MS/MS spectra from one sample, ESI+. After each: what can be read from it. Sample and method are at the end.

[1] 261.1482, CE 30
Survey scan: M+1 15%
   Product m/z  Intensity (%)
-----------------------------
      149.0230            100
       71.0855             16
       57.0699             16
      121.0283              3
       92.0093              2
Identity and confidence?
Composition C16H21O3+; not identified further. Confidence 1.00. RT = 29.0 min.
Fragment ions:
- 57.0699 C4H9+
- 71.0855 C5H11+
- 149.0230 C8H5O3+

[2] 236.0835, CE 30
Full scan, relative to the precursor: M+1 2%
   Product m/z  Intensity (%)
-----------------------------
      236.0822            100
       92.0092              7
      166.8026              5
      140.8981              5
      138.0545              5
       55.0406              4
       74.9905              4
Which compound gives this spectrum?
Unknown. RT = 29.0 min

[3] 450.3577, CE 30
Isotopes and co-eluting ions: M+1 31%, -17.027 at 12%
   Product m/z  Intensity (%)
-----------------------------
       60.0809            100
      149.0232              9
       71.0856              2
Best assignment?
Tentative composition C27H48NO4+. Confidence 0.56. RT = 29.1 min.
Fragment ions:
- 60.0809 C3H10N+
- 149.0232 C8H5O3+

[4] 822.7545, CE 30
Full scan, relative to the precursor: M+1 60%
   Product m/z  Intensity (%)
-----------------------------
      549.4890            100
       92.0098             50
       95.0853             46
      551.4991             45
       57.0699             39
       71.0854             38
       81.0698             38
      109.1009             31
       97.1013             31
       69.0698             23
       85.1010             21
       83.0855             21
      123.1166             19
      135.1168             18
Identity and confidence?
triacylglycerol; TG 48:1; C51H96O6; [M+NH4]+. RT = 29.1 min.
Fragment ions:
- 57.0699 C4H9+
- 69.0698 C5H9+
- 71.0854 C5H11+
- 81.0698 C6H9+
- 83.0855 C6H11+
- 85.1010 C6H13+
- 95.0853 C7H11+
- 97.1013 C7H13+
- 109.1009 C8H13+
- 123.1166 C9H15+
- 135.1168 C10H15+

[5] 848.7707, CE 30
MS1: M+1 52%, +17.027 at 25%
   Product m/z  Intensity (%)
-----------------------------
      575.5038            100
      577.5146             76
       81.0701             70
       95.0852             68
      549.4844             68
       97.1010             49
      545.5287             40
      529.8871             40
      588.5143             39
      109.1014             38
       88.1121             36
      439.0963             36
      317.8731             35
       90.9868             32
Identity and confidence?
Composition C53H102NO6+; not identified further. Likely class: Glycerolipids. Confidence 1.00. RT = 29.1 min.
Fragment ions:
- 81.0701 C6H9+
- 95.0852 C7H11+
- 97.1010 C7H13+
- 109.1014 C8H13+
- 545.5287 C37H69O2+
- 575.5038 C37H67O4+

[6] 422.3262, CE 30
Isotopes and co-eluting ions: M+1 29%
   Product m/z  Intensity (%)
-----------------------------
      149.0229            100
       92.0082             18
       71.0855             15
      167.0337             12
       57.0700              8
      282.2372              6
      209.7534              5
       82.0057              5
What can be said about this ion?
Likely formula C25H40O4 ([M+NH4]+, ion C25H44NO4+). Likely class: Benzene and substituted derivatives. Confidence 0.92. RT = 29.1 min.
Fragment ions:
- 57.0700 C4H9+
- 71.0855 C5H11+
- 149.0229 C8H5O3+
- 167.0337 C8H7O4+

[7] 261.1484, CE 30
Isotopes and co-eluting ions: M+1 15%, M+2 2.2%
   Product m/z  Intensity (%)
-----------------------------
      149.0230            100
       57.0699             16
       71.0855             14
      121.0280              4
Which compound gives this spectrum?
Composition C16H21O3+; not identified further. Confidence 1.00. RT = 29.1 min.
Fragment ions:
- 57.0699 C4H9+
- 71.0855 C5H11+
- 121.0280 C7H5O2+
- 149.0230 C8H5O3+

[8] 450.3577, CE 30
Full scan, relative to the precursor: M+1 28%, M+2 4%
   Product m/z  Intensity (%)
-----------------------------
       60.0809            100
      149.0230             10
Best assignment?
Composition C27H48NO4+; not identified further. Confidence 0.97. RT = 29.2 min.
Fragment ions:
- 60.0809 C3H10N+
- 149.0230 C8H5O3+

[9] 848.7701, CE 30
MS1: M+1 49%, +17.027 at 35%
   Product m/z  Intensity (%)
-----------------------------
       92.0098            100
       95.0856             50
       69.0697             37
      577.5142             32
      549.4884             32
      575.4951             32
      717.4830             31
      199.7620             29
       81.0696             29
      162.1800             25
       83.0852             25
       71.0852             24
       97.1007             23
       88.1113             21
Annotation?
Composition C53H102NO6+; not identified further. Confidence 1.00. RT = 29.2 min.
Fragment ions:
- 69.0697 C5H9+
- 71.0852 C5H11+
- 81.0696 C6H9+
- 83.0852 C6H11+
- 95.0856 C7H11+
- 97.1007 C7H13+
- 549.4884 C35H65O4+

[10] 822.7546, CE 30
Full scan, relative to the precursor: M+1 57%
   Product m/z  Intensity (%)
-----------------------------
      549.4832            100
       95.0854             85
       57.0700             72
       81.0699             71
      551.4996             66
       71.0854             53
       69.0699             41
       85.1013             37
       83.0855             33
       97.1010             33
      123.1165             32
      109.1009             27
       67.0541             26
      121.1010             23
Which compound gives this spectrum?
Level 3: TG 48:1 | C51H96O6 | [M+NH4]+. Sum composition; the individual chains are not resolved. RT = 29.2 min.
Fragment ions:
- 57.0700 C4H9+
- 67.0541 C5H7+
- 69.0699 C5H9+
- 71.0854 C5H11+
- 81.0699 C6H9+
- 83.0855 C6H11+
- 85.1013 C6H13+
- 95.0854 C7H11+
- 97.1010 C7H13+
- 109.1009 C8H13+
- 121.1010 C9H13+
- 123.1165 C9H15+

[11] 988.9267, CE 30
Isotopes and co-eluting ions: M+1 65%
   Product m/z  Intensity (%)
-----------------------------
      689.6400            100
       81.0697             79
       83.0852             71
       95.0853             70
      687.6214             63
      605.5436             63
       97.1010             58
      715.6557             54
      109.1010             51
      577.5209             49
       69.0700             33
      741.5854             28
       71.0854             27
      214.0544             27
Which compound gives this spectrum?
Lipid: TG 60:2 (C63H118O6, [M+NH4]+). Sum composition; the individual chains are not resolved. RT = 29.2 min.
Fragment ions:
- 69.0700 C5H9+
- 71.0854 C5H11+
- 81.0697 C6H9+
- 83.0852 C6H11+
- 95.0853 C7H11+
- 97.1010 C7H13+
- 109.1010 C8H13+

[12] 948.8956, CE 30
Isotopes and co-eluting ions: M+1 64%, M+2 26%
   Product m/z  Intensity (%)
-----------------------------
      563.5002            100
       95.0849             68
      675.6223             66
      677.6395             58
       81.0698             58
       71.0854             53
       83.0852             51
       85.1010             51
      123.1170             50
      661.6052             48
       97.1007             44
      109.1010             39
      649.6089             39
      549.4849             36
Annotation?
Composition C60H118NO6+; not identified further. Confidence 0.99. RT = 29.2 min.
Fragment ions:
- 71.0854 C5H11+
- 81.0698 C6H9+
- 83.0852 C6H11+
- 85.1010 C6H13+
- 95.0849 C7H11+
- 97.1007 C7H13+
- 109.1010 C8H13+
- 123.1170 C9H15+
- 549.4849 C35H65O4+
- 563.5002 C36H67O4+

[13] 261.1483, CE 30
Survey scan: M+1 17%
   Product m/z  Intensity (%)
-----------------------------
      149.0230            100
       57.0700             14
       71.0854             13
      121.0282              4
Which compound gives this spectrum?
Composition C16H21O3+; not identified further. Confidence 1.00. RT = 29.2 min.
Fragment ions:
- 57.0700 C4H9+
- 71.0854 C5H11+
- 149.0230 C8H5O3+

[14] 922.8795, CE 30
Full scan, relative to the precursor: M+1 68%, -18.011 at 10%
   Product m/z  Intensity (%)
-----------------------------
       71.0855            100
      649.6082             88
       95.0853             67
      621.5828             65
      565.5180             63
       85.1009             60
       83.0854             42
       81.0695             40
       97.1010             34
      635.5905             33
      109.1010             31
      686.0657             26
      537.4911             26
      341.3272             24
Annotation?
Composition C58H116NO6+; not identified further. Confidence 0.99. RT = 29.3 min.
Fragment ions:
- 71.0855 C5H11+
- 81.0695 C6H9+
- 83.0854 C6H11+
- 85.1009 C6H13+
- 95.0853 C7H11+
- 97.1010 C7H13+
- 109.1010 C8H13+
- 565.5180 C36H69O4+

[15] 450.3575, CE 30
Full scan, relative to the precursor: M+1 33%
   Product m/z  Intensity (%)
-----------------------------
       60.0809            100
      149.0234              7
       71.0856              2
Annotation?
Tentative composition C27H48NO4+. Confidence 0.56. RT = 29.3 min.
Fragment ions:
- 60.0809 C3H10N+
- 149.0234 C8H5O3+

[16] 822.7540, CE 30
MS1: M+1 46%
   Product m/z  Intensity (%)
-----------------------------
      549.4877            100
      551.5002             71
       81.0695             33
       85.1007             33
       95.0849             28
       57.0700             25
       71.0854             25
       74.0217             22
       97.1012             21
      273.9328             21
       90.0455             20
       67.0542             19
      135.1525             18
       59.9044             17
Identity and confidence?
Composition C51H100NO6+; not identified further. Confidence 1.00. RT = 29.3 min.
Fragment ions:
- 57.0700 C4H9+
- 67.0542 C5H7+
- 71.0854 C5H11+
- 81.0695 C6H9+
- 85.1007 C6H13+
- 90.0455 C7H6+•
- 95.0849 C7H11+
- 97.1012 C7H13+
- 549.4877 C35H65O4+
- 551.5002 C35H67O4+

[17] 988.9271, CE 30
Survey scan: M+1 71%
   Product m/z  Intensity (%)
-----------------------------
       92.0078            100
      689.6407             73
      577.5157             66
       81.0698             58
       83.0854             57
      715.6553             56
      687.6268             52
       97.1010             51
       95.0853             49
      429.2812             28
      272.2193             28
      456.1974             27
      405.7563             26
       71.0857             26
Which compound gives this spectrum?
Level 3: TG 60:2 | C63H118O6 | [M+NH4]+. RT = 29.3 min.
Fragment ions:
- 71.0857 C5H11+
- 81.0698 C6H9+
- 83.0854 C6H11+
- 95.0853 C7H11+
- 97.1010 C7H13+
- 577.5157 C37H69O4+
- 687.6268 C45H83O4+
- 689.6407 C45H85O4+

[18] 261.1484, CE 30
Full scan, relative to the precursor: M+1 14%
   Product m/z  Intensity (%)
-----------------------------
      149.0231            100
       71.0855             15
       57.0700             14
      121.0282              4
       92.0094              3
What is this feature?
Composition C16H21O3+; not identified further. Confidence 1.00. RT = 29.3 min.
Fragment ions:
- 57.0700 C4H9+
- 71.0855 C5H11+
- 149.0231 C8H5O3+

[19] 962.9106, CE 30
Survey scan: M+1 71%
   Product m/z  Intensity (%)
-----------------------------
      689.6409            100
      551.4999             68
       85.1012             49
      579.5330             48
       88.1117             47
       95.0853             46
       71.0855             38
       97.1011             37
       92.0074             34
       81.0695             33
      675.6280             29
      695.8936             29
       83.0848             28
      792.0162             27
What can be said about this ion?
Composition C61H120NO6+; not identified further. Likely class: Glycerolipids. Confidence 1.00. RT = 29.3 min.
Fragment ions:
- 71.0855 C5H11+
- 81.0695 C6H9+
- 83.0848 C6H11+
- 85.1012 C6H13+
- 95.0853 C7H11+
- 97.1011 C7H13+
- 579.5330 C37H71O4+
- 675.6280 C44H83O4+
- 689.6409 C45H85O4+

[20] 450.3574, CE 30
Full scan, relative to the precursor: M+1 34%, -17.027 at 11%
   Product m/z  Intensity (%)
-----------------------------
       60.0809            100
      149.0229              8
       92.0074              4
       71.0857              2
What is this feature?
Composition C27H48NO4+; not identified further. Confidence 0.97. RT = 29.4 min.
Fragment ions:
- 60.0809 C3H10N+
- 149.0229 C8H5O3+

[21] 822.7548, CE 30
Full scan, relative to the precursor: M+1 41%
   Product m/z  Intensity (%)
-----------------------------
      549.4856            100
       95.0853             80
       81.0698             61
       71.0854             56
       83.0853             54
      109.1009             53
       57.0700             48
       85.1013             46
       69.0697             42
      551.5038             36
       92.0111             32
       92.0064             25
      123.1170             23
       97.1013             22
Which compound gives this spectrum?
Lipid: TG 48:1 (C51H96O6, [M+NH4]+). Sum composition; the individual chains are not resolved. RT = 29.4 min.
Fragment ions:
- 57.0700 C4H9+
- 69.0697 C5H9+
- 71.0854 C5H11+
- 81.0698 C6H9+
- 83.0853 C6H11+
- 85.1013 C6H13+
- 95.0853 C7H11+
- 97.1013 C7H13+
- 109.1009 C8H13+
- 123.1170 C9H15+
- 549.4856 C35H65O4+
- 551.5038 C35H67O4+

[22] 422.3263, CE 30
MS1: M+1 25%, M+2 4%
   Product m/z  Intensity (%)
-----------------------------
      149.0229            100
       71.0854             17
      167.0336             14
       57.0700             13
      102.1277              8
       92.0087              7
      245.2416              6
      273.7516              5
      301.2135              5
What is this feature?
Likely formula C25H40O4 ([M+NH4]+, ion C25H44NO4+). Confidence 0.93. RT = 29.4 min.
Fragment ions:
- 57.0700 C4H9+
- 71.0854 C5H11+
- 149.0229 C8H5O3+
- 167.0336 C8H7O4+

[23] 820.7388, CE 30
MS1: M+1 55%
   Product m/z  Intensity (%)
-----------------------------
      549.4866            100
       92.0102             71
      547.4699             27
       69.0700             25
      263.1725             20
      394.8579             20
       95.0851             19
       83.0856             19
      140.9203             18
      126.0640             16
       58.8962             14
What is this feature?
Composition C51H98NO6+; not identified further. Confidence 0.98. RT = 29.4 min.
Fragment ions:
- 69.0700 C5H9+
- 83.0856 C6H11+
- 95.0851 C7H11+
- 547.4699 C35H63O4+
- 549.4866 C35H65O4+

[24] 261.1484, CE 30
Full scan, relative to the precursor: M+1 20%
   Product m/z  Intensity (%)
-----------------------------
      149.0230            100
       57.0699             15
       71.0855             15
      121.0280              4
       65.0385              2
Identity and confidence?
Composition C16H21O3+; not identified further. Confidence 1.00. RT = 29.5 min.
Fragment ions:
- 57.0699 C4H9+
- 71.0855 C5H11+
- 149.0230 C8H5O3+

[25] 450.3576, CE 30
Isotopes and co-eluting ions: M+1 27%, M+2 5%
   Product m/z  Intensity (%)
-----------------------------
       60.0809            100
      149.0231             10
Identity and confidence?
Tentative composition C27H48NO4+. Confidence 0.56. RT = 29.5 min.
Fragment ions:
- 60.0809 C3H10N+
- 149.0231 C8H5O3+

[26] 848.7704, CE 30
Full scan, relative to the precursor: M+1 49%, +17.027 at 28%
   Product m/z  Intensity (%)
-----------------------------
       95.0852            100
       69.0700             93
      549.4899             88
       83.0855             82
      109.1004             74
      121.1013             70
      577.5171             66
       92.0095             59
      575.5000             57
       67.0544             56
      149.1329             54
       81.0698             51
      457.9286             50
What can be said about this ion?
Lipid: TG 50:2 (C53H98O6, [M+NH4]+). RT = 29.5 min.
Fragment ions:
- 67.0544 C5H7+
- 69.0700 C5H9+
- 81.0698 C6H9+
- 83.0855 C6H11+
- 95.0852 C7H11+
- 109.1004 C8H13+
- 121.1013 C9H13+
- 149.1329 C11H17+
- 577.5171 C37H69O4+

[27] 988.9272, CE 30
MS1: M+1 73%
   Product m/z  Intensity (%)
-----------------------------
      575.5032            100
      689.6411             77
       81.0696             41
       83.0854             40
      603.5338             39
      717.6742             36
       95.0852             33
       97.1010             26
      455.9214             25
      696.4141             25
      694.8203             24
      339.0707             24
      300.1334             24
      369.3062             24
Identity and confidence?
triacylglycerol; TG 60:2; C63H118O6; [M+NH4]+. RT = 29.5 min.
Fragment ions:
- 81.0696 C6H9+
- 83.0854 C6H11+
- 95.0852 C7H11+
- 97.1010 C7H13+
- 575.5032 C37H67O4+
- 603.5338 C39H71O4+
- 689.6411 C45H85O4+
- 717.6742 C47H89O4+

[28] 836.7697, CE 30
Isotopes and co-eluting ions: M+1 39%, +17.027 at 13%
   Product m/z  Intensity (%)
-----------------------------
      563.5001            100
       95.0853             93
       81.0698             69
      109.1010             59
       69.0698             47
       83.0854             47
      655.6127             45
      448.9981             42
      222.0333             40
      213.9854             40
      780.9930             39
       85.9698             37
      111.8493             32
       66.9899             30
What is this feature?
Tentative composition C52H102NO6+. RT = 29.6 min.
Fragment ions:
- 69.0698 C5H9+
- 81.0698 C6H9+
- 83.0854 C6H11+
- 95.0853 C7H11+
- 109.1010 C8H13+
- 563.5001 C36H67O4+

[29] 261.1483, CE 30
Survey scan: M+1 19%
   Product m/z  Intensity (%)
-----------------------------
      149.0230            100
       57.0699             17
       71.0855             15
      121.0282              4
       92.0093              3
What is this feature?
Composition C16H21O3+; not identified further. Confidence 1.00. RT = 29.6 min.
Fragment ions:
- 57.0699 C4H9+
- 71.0855 C5H11+
- 149.0230 C8H5O3+

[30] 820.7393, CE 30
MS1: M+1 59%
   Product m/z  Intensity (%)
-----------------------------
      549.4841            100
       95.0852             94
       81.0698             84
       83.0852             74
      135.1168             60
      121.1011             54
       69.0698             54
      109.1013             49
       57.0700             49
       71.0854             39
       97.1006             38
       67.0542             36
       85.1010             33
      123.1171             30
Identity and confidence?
triacylglycerol; TG 48:2; C51H94O6; [M+NH4]+. RT = 29.6 min.
Fragment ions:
- 57.0700 C4H9+
- 67.0542 C5H7+
- 69.0698 C5H9+
- 71.0854 C5H11+
- 81.0698 C6H9+
- 83.0852 C6H11+
- 85.1010 C6H13+
- 95.0852 C7H11+
- 97.1006 C7H13+
- 109.1013 C8H13+
- 121.1011 C9H13+
- 123.1171 C9H15+
- 135.1168 C10H15+

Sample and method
Species: Mus musculus
Mass spectrometer: Thermo Q Exactive Orbitrap
Genotype: wild type
Treatment: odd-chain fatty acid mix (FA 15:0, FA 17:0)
Dose: 100 uM
Strain: 3T3-L1
Time: 96 h
Material: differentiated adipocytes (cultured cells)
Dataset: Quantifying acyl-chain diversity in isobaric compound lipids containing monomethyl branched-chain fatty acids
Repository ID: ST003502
